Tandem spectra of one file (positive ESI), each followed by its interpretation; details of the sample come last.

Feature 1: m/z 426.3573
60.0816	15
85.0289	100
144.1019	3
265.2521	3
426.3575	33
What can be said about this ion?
Composition C25H48NO4+; not identified further. Class: Fatty Acyls. Confidence 1.00. Eluted at 13.5 min.
Assigned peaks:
- 426.3575: C25H48NO4+ precursor
- 85.0289: C4H5O2+
- 60.0816: C3H10N+

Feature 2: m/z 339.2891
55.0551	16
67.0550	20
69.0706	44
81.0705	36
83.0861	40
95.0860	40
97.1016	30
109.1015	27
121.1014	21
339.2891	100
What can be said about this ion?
Composition C21H39O3+; not identified further. Confidence 1.00. Eluted at 13.6 min.
Assigned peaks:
- 339.2891: C21H39O3+ precursor
- 121.1014: C9H13+
- 109.1015: C8H13+
- 97.1016: C7H13+
- 95.0860: C7H11+
- 83.0861: C6H11+
- 81.0705: C6H9+
- 69.0706: C5H9+
- 67.0550: C5H7+
- 55.0551: C4H7+

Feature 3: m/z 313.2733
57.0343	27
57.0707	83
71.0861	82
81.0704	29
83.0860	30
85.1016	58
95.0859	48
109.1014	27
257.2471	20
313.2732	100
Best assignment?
Composition C19H37O3+; not identified further. Confidence 1.00. Eluted at 13.8 min.
Assigned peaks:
- 313.2732: C19H37O3+ precursor
- 109.1014: C8H13+
- 95.0859: C7H11+
- 85.1016: C6H13+
- 83.0860: C6H11+
- 81.0704: C6H9+
- 71.0861: C5H11+
- 57.0707: C4H9+
- 57.0343: C3H5O+

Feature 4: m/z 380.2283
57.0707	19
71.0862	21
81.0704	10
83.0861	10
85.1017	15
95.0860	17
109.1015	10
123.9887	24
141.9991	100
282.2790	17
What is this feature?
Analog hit: Tau-C16:0 | CCCCCCCCCCCCCCCC(=O)NCCS(=O)(=O)O | [M+H]+ | delta +15.9772 | +S -O. Ion C18H38NO3S2+, neutral C18H37NO3S2. The scaffold is a hypothesis. Eluted at 13.8 min.
Assigned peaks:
- 141.9991: C2H8NO2S2+
- 123.9887: C2H6NOS2+
- 109.1015: C8H13+
- 95.0860: C7H11+
- 85.1017: C6H13+
- 83.0861: C6H11+
- 81.0704: C6H9+
- 71.0862: C5H11+
- 57.0707: C4H9+

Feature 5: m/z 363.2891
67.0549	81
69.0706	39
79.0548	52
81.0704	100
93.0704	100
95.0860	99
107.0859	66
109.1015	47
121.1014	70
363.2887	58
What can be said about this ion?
Composition C23H39O3+; not identified further. Confidence 1.00. Eluted at 13.8 min.
Assigned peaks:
- 363.2887: C23H39O3+ precursor
- 121.1014: C9H13+
- 109.1015: C8H13+
- 107.0859: C8H11+
- 95.0860: C7H11+
- 93.0704: C7H9+
- 81.0704: C6H9+
- 79.0548: C6H7+
- 69.0706: C5H9+
- 67.0549: C5H7+

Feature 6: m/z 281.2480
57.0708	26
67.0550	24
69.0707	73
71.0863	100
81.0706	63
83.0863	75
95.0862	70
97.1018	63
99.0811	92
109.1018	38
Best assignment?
Level 3: C18H32O2 | [M+H]+ | FA 18:2 or isomer. Eluted at 13.8 min.
Assigned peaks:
- 109.1018: C8H13+ (C10H20O2 lost)
- 99.0811: C6H11O+ (C12H22O lost)
- 97.1018: C7H13+ (C11H20O2 lost)
- 95.0862: C7H11+ (C11H22O2 lost)
- 83.0863: C6H11+ (C12H22O2 lost)
- 81.0706: C6H9+
- 71.0863: C5H11+
- 69.0707: C5H9+
- 67.0550: C5H7+
- 57.0708: C4H9+

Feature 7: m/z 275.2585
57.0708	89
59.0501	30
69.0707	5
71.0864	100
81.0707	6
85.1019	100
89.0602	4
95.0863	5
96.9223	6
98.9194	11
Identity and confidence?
Ion C16H35O3+, likely [M+H]+ of C16H34O3; structure open. Confidence 0.95. Eluted at 13.8 min.
Candidates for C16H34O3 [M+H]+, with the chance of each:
- 0.11 1-(1-decoxypropan-2-yloxy)propan-2-ol, CCCCCCCCCCOCC(C)OCC(C)O
- 0.08 CC(C)CCCC(C)CCOCC(C)OCC(C)O (in silico)
- 0.81 none of these
Assigned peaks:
- 95.0863: C7H11+ (C9H24O3 lost)
- 85.1019: C6H13+ (C10H22O3 lost)
- 81.0707: C6H9+ (C10H26O3 lost)
- 71.0864: C5H11+
- 69.0707: C5H9+
- 59.0501: C3H7O+
- 57.0708: C4H9+

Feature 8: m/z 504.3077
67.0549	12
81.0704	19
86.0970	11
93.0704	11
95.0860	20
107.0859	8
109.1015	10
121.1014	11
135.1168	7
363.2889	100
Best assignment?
Fragments are those of a lysophosphatidylethanolamine. Mass fits LPE 20:3, C25H46NO7P, as [M+H]+. Eluted at 13.9 min.
Assigned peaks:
- 135.1168: C10H15+
- 121.1014: C9H13+
- 109.1015: C8H13+
- 107.0859: C8H11+
- 95.0860: C7H11+
- 93.0704: C7H9+
- 81.0704: C6H9+
- 67.0549: C5H7+

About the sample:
Species named by the depositors: Bathymodiolus antarcticus|1684310
MS platform: Q Exactive
Preparation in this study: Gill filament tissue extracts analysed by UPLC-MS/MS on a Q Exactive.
This injection: material: gill filament
Study: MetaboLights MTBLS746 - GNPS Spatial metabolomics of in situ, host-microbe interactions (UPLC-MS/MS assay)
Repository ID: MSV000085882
